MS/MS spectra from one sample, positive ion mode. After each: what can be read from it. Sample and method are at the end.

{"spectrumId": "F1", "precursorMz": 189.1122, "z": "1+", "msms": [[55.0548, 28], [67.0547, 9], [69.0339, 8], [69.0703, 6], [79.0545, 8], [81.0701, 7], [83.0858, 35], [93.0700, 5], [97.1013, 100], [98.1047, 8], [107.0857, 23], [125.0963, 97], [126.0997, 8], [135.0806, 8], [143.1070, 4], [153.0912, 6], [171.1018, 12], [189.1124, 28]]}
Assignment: Assigned ions: 125.0963 C8H13O+, 97.1013 C7H13+, 83.0858 C6H11+, 55.0548 C4H7+. Ion formula C9H17O4+; adduct and structure open. Likely class: Fatty Acyls. Possibly formed in the source. (p = 1.00). tR 3.2 min.

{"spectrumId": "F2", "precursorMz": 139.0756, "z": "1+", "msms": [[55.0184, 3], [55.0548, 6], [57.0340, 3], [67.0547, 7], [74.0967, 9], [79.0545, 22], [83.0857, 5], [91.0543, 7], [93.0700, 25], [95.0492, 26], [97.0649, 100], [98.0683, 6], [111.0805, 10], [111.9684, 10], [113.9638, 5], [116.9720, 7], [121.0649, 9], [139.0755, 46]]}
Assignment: Fragments: 97.0649 C6H9O+, 95.0492 C6H7O+, 93.0700 C7H9+. Ion formula C8H11O2+; adduct and structure open. (p = 1.00). tR 3.0 min.

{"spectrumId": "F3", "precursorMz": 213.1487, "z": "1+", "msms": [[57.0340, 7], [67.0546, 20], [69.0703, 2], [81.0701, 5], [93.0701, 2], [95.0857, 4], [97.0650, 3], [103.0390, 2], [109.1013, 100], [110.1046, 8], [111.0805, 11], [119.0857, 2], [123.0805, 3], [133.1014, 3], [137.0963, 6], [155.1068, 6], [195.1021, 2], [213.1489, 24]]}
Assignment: Fragment formulas: 109.1013 C8H13+, 67.0546 C5H7+. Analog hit: FA 9:2 | [M+H]+ | delta +58.0419 | +C3H6O. That gives C12H20O3 ([M+H]+). The link is tentative. tR 3.3 min.

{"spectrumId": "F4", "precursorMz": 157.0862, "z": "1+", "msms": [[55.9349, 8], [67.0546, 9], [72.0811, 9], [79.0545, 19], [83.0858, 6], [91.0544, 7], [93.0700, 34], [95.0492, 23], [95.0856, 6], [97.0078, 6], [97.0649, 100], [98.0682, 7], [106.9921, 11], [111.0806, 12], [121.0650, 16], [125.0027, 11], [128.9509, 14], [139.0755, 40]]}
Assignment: Fragment formulas: 139.0755 C8H11O2+, 121.0650 C8H9O+, 97.0649 C6H9O+, 95.0492 C6H7O+, 93.0700 C7H9+, 79.0545 C6H7+. Ion formula C8H13O3+; adduct and structure open. (p = 1.00). tR 3.0 min.

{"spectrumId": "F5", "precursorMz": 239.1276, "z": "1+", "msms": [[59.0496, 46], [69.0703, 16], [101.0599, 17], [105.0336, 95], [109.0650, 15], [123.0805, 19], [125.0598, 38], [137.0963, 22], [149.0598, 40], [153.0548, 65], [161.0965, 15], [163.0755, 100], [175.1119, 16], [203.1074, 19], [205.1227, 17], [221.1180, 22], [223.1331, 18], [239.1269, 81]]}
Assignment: Tentative composition C13H19O4+. (p = 0.85). tR 3.0 min.

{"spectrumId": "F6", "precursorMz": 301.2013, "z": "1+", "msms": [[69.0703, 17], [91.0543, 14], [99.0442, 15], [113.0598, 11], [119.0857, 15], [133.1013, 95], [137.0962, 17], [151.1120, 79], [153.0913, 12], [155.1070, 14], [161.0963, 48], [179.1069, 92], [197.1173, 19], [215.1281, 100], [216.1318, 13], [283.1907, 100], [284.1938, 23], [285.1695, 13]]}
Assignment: Fragments: 283.1907 C16H27O4+, 215.1281 C11H19O4+. Ion C16H29O5+, likely [M+H]+ of C16H28O5; structure open. (p = 0.84). tR 3.3 min.

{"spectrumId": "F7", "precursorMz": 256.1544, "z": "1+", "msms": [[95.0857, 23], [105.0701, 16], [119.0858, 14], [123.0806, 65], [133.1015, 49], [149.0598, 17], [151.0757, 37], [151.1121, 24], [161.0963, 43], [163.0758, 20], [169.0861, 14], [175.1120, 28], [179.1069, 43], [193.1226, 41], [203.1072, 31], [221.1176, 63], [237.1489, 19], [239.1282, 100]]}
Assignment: Assigned ions: 239.1282 C13H19O4+, 221.1176 C13H17O3+, 179.1069 C11H15O2+, 161.0963 C11H13O+, 133.1015 C10H13+, 123.0806 C8H11O+. Ion C13H22NO4+, likely [M+NH4]+ of C13H18O4; structure open. (p = 0.99). tR 3.2 min.

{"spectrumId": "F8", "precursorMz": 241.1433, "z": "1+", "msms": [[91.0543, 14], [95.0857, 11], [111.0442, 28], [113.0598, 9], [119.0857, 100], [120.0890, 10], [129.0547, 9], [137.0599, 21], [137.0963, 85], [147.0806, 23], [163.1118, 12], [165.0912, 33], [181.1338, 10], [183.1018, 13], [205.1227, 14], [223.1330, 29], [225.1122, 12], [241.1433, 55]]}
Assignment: Fragments: 137.0963 C9H13O+, 119.0857 C9H11+. Ion C13H21O4+, likely [M+H]+ of C13H20O4; structure open. (p = 0.82). tR 3.0 min.

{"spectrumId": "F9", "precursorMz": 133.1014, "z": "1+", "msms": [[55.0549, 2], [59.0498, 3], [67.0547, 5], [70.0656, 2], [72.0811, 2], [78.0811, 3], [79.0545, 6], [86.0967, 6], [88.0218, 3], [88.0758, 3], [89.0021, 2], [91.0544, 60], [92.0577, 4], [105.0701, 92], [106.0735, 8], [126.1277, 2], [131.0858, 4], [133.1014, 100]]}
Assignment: Peaks explained: 105.0701 C8H9+, 91.0544 C7H7+, 79.0545 C6H7+, 67.0547 C5H7+. Ion formula C10H13+; adduct and structure open. Possibly formed in the source. (p = 1.00). tR 3.2 min.

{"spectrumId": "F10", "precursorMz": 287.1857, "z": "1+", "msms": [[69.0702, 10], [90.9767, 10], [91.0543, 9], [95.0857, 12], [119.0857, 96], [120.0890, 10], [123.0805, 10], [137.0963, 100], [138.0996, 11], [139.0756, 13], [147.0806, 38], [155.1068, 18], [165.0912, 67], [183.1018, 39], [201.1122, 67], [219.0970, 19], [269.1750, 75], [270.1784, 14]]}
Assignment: Main product ions: 137.0963 C9H13O+, 119.0857 C9H11+. Ion C15H27O5+, likely [M+H]+ of C15H26O5; structure open. (p = 0.84). tR 3.1 min.

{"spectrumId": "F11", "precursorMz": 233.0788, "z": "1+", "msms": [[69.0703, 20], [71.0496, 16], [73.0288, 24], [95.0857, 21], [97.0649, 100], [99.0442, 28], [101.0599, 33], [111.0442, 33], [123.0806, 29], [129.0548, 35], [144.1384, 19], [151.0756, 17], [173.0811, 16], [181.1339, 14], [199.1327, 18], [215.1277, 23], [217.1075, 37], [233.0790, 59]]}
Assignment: Ion C11H14NaO4+, likely [M+Na]+ of C11H14O4; structure open. Likely class: Benzene and substituted derivatives. This ion alone may not settle the call. (p = 0.93). tR 3.1 min.

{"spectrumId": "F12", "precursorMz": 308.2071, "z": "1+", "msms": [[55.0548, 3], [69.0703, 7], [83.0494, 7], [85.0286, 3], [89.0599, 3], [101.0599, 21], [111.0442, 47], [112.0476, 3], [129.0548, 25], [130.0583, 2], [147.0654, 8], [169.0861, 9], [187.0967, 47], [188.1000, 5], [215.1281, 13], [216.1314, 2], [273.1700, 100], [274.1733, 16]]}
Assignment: Fragments: 273.1700 C14H25O5+, 215.1281 C11H19O4+, 169.0861 C9H13O3+, 129.0548 C6H9O3+, 111.0442 C6H7O2+, 101.0599 C5H9O2+. Ion C14H30NO6+, likely [M+NH4]+ of C14H26O6; structure open. Likely class: Fatty Acyls. (p = 0.99). tR 3.2 min.

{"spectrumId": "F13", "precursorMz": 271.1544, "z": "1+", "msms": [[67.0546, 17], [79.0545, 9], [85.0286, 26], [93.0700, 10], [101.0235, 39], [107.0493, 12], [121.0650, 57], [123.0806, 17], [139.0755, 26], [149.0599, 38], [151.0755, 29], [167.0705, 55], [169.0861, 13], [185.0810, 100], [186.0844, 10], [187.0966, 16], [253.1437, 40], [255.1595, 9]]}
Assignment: Fragments: 185.0810 C9H13O4+, 167.0705 C9H11O3+, 121.0650 C8H9O+. Ion formula C14H23O5+; adduct and structure open. (p = 0.99). tR 3.3 min.

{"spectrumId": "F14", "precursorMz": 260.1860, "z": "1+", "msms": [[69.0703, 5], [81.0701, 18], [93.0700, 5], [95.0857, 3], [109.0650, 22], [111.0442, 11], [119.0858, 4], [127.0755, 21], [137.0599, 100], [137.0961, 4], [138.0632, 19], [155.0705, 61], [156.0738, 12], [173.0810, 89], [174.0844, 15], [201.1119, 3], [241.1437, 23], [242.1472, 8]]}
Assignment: Peaks explained: 173.0810 C8H13O4+, 137.0599 C8H9O2+, 127.0755 C7H11O2+, 111.0442 C6H7O2+, 109.0650 C7H9O+, 81.0701 C6H9+. Ion C13H26NO4+, likely [M+NH4]+ of C13H22O4; structure open. (p = 0.98). tR 3.2 min.

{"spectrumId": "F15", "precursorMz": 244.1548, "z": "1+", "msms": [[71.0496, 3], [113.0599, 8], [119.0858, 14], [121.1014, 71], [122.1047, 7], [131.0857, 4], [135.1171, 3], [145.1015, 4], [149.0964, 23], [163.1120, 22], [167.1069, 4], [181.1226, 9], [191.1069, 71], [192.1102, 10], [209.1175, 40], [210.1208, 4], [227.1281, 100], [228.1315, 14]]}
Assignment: Main product ions: 227.1281 C12H19O4+, 209.1175 C12H17O3+, 191.1069 C12H15O2+, 163.1120 C11H15O+, 149.0964 C10H13O+, 121.1014 C9H13+. Ion formula C12H22NO4+; adduct and structure open. (p = 1.00). tR 3.2 min.

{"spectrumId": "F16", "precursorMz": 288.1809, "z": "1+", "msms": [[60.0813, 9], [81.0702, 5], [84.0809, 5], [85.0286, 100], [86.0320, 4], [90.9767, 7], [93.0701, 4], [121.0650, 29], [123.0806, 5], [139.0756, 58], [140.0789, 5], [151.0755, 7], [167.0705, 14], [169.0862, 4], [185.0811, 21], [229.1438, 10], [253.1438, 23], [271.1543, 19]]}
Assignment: Main product ions: 253.1438 C14H21O4+, 139.0756 C8H11O2+, 121.0650 C8H9O+, 85.0286 C4H5O2+. [M+H]+ of CAR 7:1;O, C14H25NO5 (rule-based lipid annotation). The places of the oxygens and of any double bond are not determined. tR 3.3 min.

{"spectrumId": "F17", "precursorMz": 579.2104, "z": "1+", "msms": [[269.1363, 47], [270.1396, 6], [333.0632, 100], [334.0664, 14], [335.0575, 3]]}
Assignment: Unassigned. tR 3.2 min.

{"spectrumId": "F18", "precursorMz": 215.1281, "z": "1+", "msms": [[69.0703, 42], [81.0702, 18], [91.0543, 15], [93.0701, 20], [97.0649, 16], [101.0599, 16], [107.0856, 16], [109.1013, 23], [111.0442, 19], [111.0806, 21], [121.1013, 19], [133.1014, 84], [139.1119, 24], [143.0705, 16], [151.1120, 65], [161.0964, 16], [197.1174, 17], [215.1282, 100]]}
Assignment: Main product ions: 151.1120 C10H15O+, 133.1014 C10H13+, 69.0703 C5H9+. Ion formula C11H19O4+; adduct and structure open. (p = 1.00). tR 3.2 min.

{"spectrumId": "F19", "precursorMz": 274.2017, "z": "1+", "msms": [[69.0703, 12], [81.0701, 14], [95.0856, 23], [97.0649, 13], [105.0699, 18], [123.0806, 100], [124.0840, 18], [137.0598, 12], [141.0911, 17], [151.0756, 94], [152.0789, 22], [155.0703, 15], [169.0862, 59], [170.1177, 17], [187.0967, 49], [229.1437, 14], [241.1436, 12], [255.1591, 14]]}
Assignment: Fragments: 187.0967 C9H15O4+, 123.0806 C8H11O+, 105.0699 C8H9+, 95.0856 C7H11+. Ion C14H28NO4+, likely [M+NH4]+ of C14H24O4; structure open. (p = 0.92). tR 3.3 min.

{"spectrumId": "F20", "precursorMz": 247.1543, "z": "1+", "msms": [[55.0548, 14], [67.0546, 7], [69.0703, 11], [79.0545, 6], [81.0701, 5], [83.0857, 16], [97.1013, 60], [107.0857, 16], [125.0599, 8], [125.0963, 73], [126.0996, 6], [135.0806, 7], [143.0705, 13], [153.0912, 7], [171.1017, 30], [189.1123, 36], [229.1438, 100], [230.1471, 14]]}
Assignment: Main product ions: 229.1438 C12H21O4+, 171.1017 C9H15O3+, 125.0963 C8H13O+, 97.1013 C7H13+. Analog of Azelaic acid (O=C(O)CCCCCCCC(=O)O); mass difference +58.0419, +C3H6O. Likely C12H22O5, observed as [M+H]+. Treat the relationship as a lead only. tR 3.2 min.

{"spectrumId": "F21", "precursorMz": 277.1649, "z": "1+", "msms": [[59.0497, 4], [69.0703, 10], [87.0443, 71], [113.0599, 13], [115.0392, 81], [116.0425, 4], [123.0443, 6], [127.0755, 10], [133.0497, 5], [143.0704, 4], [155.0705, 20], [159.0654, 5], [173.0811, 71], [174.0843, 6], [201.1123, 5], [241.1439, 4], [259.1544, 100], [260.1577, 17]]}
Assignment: Assigned ions: 259.1544 C13H23O5+, 173.0811 C8H13O4+, 115.0392 C5H7O3+, 87.0443 C4H7O2+. Ion C13H25O6+, likely [M+H]+ of C13H24O6; structure open. Likely class: Fatty Acyls. (p = 0.99). tR 3.0 min.

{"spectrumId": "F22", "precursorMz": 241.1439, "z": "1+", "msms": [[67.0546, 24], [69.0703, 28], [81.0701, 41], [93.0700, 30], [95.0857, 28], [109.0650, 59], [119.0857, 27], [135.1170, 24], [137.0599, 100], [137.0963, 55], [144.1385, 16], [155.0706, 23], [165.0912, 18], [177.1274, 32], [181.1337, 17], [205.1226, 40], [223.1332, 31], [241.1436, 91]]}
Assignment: Fragments: 137.0963 C9H13O+, 137.0599 C8H9O2+, 109.0650 C7H9O+. Ion C13H21O4+, likely [M+H]+ of C13H20O4; structure open. (p = 0.80). tR 3.4 min.

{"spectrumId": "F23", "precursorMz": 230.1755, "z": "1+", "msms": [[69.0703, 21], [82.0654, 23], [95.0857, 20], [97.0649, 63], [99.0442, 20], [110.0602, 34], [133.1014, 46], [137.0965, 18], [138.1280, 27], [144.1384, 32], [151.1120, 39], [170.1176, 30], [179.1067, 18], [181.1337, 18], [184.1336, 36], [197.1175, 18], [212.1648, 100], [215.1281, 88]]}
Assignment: Assigned ions: 212.1648 C12H22NO2+, 97.0649 C6H9O+. Ion formula C12H24NO3+; adduct and structure open. (p = 1.00). tR 3.1 min.

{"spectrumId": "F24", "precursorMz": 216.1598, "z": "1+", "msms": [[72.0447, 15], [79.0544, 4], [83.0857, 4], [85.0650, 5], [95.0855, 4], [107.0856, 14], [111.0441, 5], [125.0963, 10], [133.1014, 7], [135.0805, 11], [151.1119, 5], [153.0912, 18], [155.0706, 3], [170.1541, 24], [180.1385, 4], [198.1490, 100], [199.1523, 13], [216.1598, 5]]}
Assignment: Fragments: 198.1490 C11H20NO2+, 170.1541 C10H20NO+. Ion C11H22NO3+, likely [M+H]+ of C11H21NO3; structure open. (p = 0.87). tR 3.0 min.
Candidates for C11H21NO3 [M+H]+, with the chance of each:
  CN(C)C(=O)CCCCCCCC(=O)O (in silico) (0.19)
  Ala-C8:0, CCCCCCCC(=O)NC(C)C(=O)O (0.03)
  not listed (0.78)

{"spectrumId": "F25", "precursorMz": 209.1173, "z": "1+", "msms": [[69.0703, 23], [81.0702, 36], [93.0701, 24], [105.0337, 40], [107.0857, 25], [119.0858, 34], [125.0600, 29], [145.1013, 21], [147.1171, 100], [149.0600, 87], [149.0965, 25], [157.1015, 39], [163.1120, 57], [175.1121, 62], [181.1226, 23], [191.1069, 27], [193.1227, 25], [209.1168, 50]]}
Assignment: Fragments: 163.1120 C11H15O+, 149.0600 C9H9O2+, 147.1171 C11H15+, 119.0858 C9H11+, 105.0337 C7H5O+, 81.0702 C6H9+. Ion formula C12H17O3+; adduct and structure open. (p = 0.97). tR 3.3 min.

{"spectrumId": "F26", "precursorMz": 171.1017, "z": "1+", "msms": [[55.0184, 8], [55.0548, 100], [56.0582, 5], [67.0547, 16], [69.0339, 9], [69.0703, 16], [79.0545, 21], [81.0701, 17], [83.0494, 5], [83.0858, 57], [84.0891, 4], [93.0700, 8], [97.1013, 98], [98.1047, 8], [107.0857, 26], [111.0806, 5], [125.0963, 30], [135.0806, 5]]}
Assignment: Fragments: 97.1013 C7H13+, 55.0548 C4H7+. Ion formula C9H15O3+; adduct and structure open. Likely class: Lactones. (p = 1.00). tR 3.2 min.

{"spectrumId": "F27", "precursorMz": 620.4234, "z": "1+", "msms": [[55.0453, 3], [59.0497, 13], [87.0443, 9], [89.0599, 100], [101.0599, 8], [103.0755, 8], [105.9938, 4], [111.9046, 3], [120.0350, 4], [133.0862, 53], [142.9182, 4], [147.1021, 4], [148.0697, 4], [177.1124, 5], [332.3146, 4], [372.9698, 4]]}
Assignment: Fragment formulas: 133.0862 C6H13O3+, 89.0599 C4H9O2+, 87.0443 C4H7O2+, 59.0497 C3H7O+. Ion C28H62NO13+, likely [M+NH4]+ of C28H58O13; structure open. Likely class: Organooxygen compounds. (p = 0.94). tR 3.1 min.

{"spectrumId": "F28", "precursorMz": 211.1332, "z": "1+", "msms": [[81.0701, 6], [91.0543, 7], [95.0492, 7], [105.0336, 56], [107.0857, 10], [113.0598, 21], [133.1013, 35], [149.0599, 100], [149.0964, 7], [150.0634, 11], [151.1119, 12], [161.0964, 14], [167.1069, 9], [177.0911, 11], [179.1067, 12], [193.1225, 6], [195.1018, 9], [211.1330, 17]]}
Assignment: Assigned ions: 149.0599 C9H9O2+, 133.1013 C10H13+, 105.0336 C7H5O+. Ion formula C12H19O3+; adduct and structure open. (p = 1.00). tR 3.0 min.

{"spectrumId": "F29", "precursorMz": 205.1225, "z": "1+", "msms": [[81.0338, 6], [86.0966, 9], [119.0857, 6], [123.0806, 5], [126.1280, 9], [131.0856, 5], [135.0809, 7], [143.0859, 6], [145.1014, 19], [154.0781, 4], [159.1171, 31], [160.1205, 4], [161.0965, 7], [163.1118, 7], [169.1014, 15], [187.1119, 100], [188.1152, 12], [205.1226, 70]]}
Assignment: Fragments: 187.1119 C13H15O+, 159.1171 C12H15+, 145.1014 C11H13+. Ion C13H17O2+, likely [M+H]+ of C13H16O2; structure open. (p = 0.91). tR 3.2 min.

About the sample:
Species: Mus musculus
Acquired on: Q Exactive
Preparation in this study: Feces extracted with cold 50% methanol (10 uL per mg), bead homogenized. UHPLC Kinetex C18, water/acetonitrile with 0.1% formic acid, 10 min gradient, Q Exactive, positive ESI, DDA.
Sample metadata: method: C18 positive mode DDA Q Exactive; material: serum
Dataset: Maternal Infant Mouse Antibiotics
Keywords: antibiotics, milk
